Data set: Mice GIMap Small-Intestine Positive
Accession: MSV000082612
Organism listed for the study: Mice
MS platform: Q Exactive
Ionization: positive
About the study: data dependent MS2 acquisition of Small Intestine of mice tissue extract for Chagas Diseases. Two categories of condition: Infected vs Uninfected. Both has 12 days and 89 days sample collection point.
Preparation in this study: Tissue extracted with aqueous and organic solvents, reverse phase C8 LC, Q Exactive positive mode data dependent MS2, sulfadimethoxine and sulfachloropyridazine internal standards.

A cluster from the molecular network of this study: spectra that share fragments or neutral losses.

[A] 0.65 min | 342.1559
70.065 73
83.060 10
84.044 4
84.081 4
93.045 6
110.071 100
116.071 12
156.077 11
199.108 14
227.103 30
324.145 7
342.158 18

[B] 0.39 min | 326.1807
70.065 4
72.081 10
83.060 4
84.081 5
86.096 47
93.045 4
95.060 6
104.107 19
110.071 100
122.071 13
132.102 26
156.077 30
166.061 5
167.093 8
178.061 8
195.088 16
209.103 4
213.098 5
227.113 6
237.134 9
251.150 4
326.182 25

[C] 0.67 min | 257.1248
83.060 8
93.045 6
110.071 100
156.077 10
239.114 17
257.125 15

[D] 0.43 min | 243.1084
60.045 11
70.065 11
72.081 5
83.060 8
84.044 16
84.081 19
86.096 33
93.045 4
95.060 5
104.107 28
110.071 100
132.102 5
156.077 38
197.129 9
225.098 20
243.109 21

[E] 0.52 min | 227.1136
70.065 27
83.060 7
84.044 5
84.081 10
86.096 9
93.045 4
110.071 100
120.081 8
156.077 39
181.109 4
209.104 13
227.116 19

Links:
D = E +O (15.995)
B = D +C5H9N (83.072)
C = E +CH2O (30.011)
A = E +C8H5N (115.042)

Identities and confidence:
D: Neutral losses: C3H5NO2 (a serine residue) to 156.077. Characteristic ions: 110.071 histidine immonium. [M+H]+ of C9H14N4O4. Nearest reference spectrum Ser-His, C(=O)(O)C(Cc1cnc[nH]1)NC(=O)C(N)CO; the fit is partial, so an isomer is as likely.
E: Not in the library, but it fragments like Histidinyl-Leucine (CC(C)CC(NC(=O)C(N)Cc1c[nH]cn1)C(=O)O) offset by -42.0470 = -C3H6. That gives C9H14N4O3 ([M+H]+). Treat the relationship as a lead only.
B: Likely formula C14H23N5O4 ([M+H]+, ion C14H24N5O4+). Class: Polypeptides.
C: Likely formula C10H16N4O4 ([M+H]+, ion C10H17N4O4+). Class: Carboxylic acids and derivatives.
A: Composition C17H20N5O3+; not identified further. Class: Carboxylic acids and derivatives.
